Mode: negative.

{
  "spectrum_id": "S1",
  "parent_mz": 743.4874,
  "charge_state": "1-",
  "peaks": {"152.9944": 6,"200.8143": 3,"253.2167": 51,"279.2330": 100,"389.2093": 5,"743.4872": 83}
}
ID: Fragments are those of a phosphatidylglycerol (or its isomer BMP). Mass fits PG 16:1_18:2, C40H73O10P, as [M-H]-. It comes off at 7.0 min. CE 25.
Peaks: 253.2167 C16H29O2-; 279.2330 C18H31O2-; 389.2093 C19H34O6P-; 743.4872 C40H72O10P- (precursor)

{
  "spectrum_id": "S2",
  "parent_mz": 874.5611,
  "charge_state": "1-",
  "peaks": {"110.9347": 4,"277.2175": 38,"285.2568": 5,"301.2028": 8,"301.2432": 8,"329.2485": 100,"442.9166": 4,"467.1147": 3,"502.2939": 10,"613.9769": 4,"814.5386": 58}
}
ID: Fragments are those of a phosphatidylcholine. Mass fits PC 18:3_22:5, C48H80NO8P, as [M+HCOO]-. It comes off at 7.1 min. CE 25.
Peaks: 277.2175 C18H29O2-; 329.2485 C22H33O2-; 502.2939 C25H45NO7P-; 814.5386 C47H77NO8P-

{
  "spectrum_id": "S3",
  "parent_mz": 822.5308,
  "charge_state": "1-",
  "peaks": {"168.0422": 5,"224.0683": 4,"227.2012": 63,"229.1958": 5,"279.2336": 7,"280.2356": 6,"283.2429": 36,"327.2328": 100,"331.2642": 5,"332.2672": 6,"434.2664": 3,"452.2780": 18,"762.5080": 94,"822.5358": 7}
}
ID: Head-group and chain ions give phosphatidylcholine: PC 14:0_22:6, C44H76NO8P, [M+HCOO]-. It comes off at 7.1 min. CE 25.
Peaks: 168.0422 C4H11NO4P-; 227.2012 C14H27O2-; 229.1958 C17H25-; 279.2336 C18H31O2-; 283.2429 C21H31-; 327.2328 C22H31O2-; 331.2642 C22H35O2-; 452.2780 C21H43NO7P-; 762.5080 C43H73NO8P-; 822.5358 C45H77NO10P- (precursor)

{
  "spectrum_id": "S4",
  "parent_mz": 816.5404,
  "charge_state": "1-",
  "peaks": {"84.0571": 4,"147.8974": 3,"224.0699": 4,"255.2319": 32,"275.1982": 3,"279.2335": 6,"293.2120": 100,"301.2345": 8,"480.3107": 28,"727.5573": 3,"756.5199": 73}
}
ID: C43H79NO11P-; most likely C42H78NO9P as [M+HCOO]-. No structure assigned. Likely class: Glycerophospholipids. It comes off at 7.1 min. CE 25.
Peaks: 255.2319 C16H31O2-; 279.2335 C18H31O2-; 293.2120 C18H29O3-; 756.5199 C41H75NO9P-

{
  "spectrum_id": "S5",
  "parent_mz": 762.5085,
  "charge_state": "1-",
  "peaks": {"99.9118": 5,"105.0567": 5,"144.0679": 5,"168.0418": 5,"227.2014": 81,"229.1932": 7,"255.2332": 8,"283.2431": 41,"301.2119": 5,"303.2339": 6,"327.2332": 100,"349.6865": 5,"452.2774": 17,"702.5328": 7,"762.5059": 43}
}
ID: C43H73NO8P-; most likely C43H74NO8P as [M-H]-. No structure assigned. Likely class: Glycerophospholipids. It comes off at 7.1 min. CE 25.
Possible structures for C43H74NO8P [M-H]- (probability): CCC=CCC=CCC=CCC=CCC=CCC=CCCC(=O)OC(COC(=O)CCCCCCCCCCCCC)COP(=O)(O)OCCN(C)C (0.17); CCC=CCC=CCC=CCC=CCC=CCC=CCCC(=O)OCC(COP(=O)(O)OCCN(C)C)OC(=O)CCCCCCCCCCCCC (0.15); none of these (0.68)
Peaks: 227.2014 C14H27O2-; 255.2332 C16H31O2-; 283.2431 C21H31-; 327.2332 C22H31O2-; 452.2774 C21H43NO7P-; 762.5059 C43H73NO8P- (precursor)

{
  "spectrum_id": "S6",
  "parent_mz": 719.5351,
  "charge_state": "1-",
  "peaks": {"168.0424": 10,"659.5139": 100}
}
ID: Level 3: SM 32:1;O2 | C37H75N2O6P | [M+HCOO]-. It comes off at 7.1 min. CE 25.
Peaks: 168.0424 C4H11NO4P-; 659.5139 C36H72N2O6P-

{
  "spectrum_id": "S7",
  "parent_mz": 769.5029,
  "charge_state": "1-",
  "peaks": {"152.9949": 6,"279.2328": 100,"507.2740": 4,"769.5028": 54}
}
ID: [M-H]- of PG 18:2_18:2, C42H75O10P (rule-based lipid annotation). It comes off at 7.2 min. CE 25.
Peaks: 152.9949 C3H6O5P-; 279.2328 C18H31O2-; 769.5028 C42H74O10P- (precursor)

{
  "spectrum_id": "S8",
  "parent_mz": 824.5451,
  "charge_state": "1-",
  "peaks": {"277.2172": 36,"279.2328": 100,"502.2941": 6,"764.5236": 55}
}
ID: [M+HCOO]- of PC 18:2_18:3, C44H78NO8P (rule-based lipid annotation). Double-bond positions are not determined. It comes off at 7.2 min. CE 25.
Peaks: 277.2172 C18H29O2-; 279.2328 C18H31O2-; 502.2941 C25H45NO7P-; 764.5236 C43H75NO8P-

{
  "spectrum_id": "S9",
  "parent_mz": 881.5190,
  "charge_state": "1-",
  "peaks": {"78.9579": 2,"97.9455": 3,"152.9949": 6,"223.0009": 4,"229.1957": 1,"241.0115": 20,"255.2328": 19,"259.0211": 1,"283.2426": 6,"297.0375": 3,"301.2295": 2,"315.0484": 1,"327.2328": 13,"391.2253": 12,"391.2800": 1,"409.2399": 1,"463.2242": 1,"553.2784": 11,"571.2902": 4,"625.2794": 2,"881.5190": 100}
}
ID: Lipid: PI 16:0_22:6 (C47H79O13P, [M-H]-). It comes off at 7.2 min. CE 25.
Peaks: 152.9949 C3H6O5P-; 223.0009 C6H8O7P-; 241.0115 C6H10O8P-; 255.2328 C16H31O2-; 283.2426 C21H31-; 297.0375 C9H14O9P-; 315.0484 C9H16O10P-; 327.2328 C22H31O2-; 391.2253 C19H36O6P-; 463.2242 C25H36O6P-; 553.2784 C25H46O11P-; 571.2902 C32H43O9-; 625.2794 C31H46O11P-; 881.5190 C47H78O13P- (precursor)

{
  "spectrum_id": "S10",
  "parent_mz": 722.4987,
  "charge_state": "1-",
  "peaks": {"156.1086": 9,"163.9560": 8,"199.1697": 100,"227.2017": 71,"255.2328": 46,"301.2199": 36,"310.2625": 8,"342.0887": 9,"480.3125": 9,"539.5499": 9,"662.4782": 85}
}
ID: [M+HCOO]- of PC 28:0, C36H72NO8P (rule-based lipid annotation). It comes off at 7.2 min. CE 25.
Peaks: 199.1697 C12H23O2-; 227.2017 C14H27O2-; 255.2328 C16H31O2-

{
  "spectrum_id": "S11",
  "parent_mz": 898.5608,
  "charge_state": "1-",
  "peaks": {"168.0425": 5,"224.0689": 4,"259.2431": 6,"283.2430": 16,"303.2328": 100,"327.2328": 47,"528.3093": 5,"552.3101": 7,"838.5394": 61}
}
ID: Head-group and chain ions give phosphatidylcholine: PC 20:4_22:6, C50H80NO8P, [M+HCOO]-. It comes off at 7.3 min. CE 25.
Peaks: 168.0425 C4H11NO4P-; 259.2431 C19H31-; 283.2430 C21H31-; 303.2328 C20H31O2-; 327.2328 C22H31O2-; 528.3093 C27H47NO7P-; 552.3101 C29H47NO7P-; 838.5394 C49H77NO8P-

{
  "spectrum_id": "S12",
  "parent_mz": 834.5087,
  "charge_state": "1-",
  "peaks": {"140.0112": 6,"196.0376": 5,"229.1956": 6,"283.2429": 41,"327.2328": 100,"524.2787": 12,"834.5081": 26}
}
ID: phosphatidylethanolamine; PE 22:6_22:6; C49H74NO8P; [M-H]-. It comes off at 7.3 min. CE 25.
Peaks: 140.0112 C2H7NO4P-; 196.0376 C5H11NO5P-; 229.1956 C17H25-; 283.2429 C21H31-; 327.2328 C22H31O2-; 834.5081 C49H73NO8P- (precursor)

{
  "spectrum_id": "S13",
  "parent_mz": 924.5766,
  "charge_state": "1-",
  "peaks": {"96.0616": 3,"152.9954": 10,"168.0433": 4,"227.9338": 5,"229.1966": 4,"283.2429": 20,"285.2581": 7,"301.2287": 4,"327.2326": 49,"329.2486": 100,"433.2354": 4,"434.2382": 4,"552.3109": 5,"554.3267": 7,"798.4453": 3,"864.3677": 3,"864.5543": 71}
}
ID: Fragments are those of a phosphatidylcholine. Mass fits PC 22:5_22:6, C52H82NO8P, as [M+HCOO]-. It comes off at 7.3 min. CE 25.
Peaks: 152.9954 C3H6O5P-; 283.2429 C21H31-; 285.2581 C21H33-; 327.2326 C22H31O2-; 329.2486 C22H33O2-; 433.2354 C21H38O7P-; 554.3267 C36H44NO4-; 864.5543 C51H79NO8P-

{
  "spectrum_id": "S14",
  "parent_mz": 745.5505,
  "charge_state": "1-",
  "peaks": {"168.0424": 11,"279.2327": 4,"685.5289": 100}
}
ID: Level 3: SM 34:2;O2 | C39H77N2O6P | [M+HCOO]-. It comes off at 7.3 min. CE 25.
Peaks: 168.0424 C4H11NO4P-; 685.5289 C38H74N2O6P-

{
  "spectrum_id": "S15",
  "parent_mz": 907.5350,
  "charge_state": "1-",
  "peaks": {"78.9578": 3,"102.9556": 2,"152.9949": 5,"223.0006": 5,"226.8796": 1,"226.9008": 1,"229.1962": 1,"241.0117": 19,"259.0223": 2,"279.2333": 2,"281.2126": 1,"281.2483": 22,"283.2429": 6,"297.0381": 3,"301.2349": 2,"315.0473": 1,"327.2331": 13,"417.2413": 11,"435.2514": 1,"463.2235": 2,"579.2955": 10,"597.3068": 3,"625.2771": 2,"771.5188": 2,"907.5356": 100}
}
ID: Lipid: PI 18:1_22:6 (C49H81O13P, [M-H]-). It comes off at 7.3 min. CE 25.
Peaks: 152.9949 C3H6O5P-; 223.0006 C6H8O7P-; 229.1962 C17H25-; 241.0117 C6H10O8P-; 259.0223 C6H12O9P-; 279.2333 C18H31O2-; 281.2483 C18H33O2-; 283.2429 C21H31-; 297.0381 C9H14O9P-; 327.2331 C22H31O2-; 417.2413 C21H38O6P-; 435.2514 C21H40O7P-; 597.3068 C34H45O9-; 625.2771 C31H46O11P-; 771.5188 C42H76O10P-; 907.5356 C49H80O13P- (precursor)

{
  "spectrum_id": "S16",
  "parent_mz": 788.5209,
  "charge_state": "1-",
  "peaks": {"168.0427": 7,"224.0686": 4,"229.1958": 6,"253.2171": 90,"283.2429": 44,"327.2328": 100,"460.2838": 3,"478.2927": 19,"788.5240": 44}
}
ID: Ion formula C45H75NO8P-; adduct and structure open. Likely class: Glycerophospholipids. It comes off at 7.4 min. CE 25.
Peaks: 168.0427 C4H11NO4P-; 224.0686 C7H15NO5P-; 229.1958 C17H25-; 253.2171 C16H29O2-; 283.2429 C21H31-; 327.2328 C22H31O2-; 478.2927 C23H45NO7P-; 788.5240 C45H75NO8P- (precursor)

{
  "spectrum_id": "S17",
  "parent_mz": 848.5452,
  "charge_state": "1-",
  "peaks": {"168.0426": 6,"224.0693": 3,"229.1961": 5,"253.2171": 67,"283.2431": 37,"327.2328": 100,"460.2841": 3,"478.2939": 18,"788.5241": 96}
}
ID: Fragments are those of a phosphatidylcholine. Mass fits PC 16:1_22:6, C46H78NO8P, as [M+HCOO]-. It comes off at 7.4 min. CE 25.
Peaks: 168.0426 C4H11NO4P-; 229.1961 C17H25-; 253.2171 C16H29O2-; 283.2431 C21H31-; 327.2328 C22H31O2-; 478.2939 C23H45NO7P-; 788.5241 C45H75NO8P-

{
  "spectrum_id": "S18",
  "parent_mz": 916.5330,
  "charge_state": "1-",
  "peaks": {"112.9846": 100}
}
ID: Ion formula C48H80NNaO12P-; adduct and structure open. Another ion of the same compound would help confirm this. It comes off at 7.4 min. CE 25.
Peaks: 112.9846 C2H2NaO4-

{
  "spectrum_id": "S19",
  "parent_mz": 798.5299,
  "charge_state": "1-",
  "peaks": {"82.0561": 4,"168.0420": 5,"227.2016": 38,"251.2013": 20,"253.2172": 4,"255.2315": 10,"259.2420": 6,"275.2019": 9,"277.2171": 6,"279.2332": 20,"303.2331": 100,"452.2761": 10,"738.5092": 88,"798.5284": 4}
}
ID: Fragments are those of a phosphatidylcholine. Mass fits PC 34:4, C42H76NO8P, as [M+HCOO]-. It comes off at 7.4 min. CE 25.
Peaks: 168.0420 C4H11NO4P-; 227.2016 C14H27O2-; 251.2013 C16H27O2-; 253.2172 C16H29O2-; 259.2420 C19H31-; 275.2019 C18H27O2-; 277.2171 C18H29O2-; 279.2332 C18H31O2-; 303.2331 C20H31O2-; 738.5092 C41H73NO8P-; 798.5284 C43H77NO10P- (precursor)

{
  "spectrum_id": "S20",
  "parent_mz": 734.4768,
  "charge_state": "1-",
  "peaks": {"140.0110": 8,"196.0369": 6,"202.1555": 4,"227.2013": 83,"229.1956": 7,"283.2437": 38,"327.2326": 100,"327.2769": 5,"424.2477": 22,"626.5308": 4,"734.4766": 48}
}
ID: Lipid: PE 14:0_22:6 (C41H70NO8P, [M-H]-). It comes off at 7.4 min. CE 25.
Peaks: 140.0110 C2H7NO4P-; 196.0369 C5H11NO5P-; 227.2013 C14H27O2-; 229.1956 C17H25-; 283.2437 C21H31-; 327.2326 C22H31O2-; 734.4766 C41H69NO8P- (precursor)

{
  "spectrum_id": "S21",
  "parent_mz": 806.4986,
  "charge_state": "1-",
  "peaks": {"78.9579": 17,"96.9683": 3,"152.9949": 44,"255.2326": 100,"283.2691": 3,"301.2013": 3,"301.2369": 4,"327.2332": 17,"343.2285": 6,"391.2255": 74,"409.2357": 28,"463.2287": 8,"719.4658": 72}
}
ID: PS 16:0_22:6, C44H74NO10P, [M-H]-; phosphatidylserine by its class-specific fragments. It comes off at 7.5 min. CE 25.
Peaks: 152.9949 C3H6O5P-; 255.2326 C16H31O2-; 327.2332 C22H31O2-; 343.2285 C22H31O3-; 391.2255 C19H36O6P-; 409.2357 C19H38O7P-; 719.4658 C41H68O8P-

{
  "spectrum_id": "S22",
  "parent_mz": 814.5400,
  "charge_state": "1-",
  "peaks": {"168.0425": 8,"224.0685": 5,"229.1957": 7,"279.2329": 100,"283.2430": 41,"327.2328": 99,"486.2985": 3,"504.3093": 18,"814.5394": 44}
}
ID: Ion formula C47H77NO8P-; adduct and structure open. Likely class: Glycerophospholipids. It comes off at 7.5 min. CE 25.
Peaks: 168.0425 C4H11NO4P-; 224.0685 C7H15NO5P-; 229.1957 C17H25-; 279.2329 C18H31O2-; 283.2430 C21H31-; 327.2328 C22H31O2-; 504.3093 C25H47NO7P-; 814.5394 C47H77NO8P- (precursor)

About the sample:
Organism or sample type: Mus musculus
Acquired on: Thermo Q Exactive Plus Orbitrap
Treatment: 24 h fasting then N-acetylcysteine
Method: negative mode, reversed phase C18
Genotype: wild type
Material: liver
Time: 3 h NAC
Run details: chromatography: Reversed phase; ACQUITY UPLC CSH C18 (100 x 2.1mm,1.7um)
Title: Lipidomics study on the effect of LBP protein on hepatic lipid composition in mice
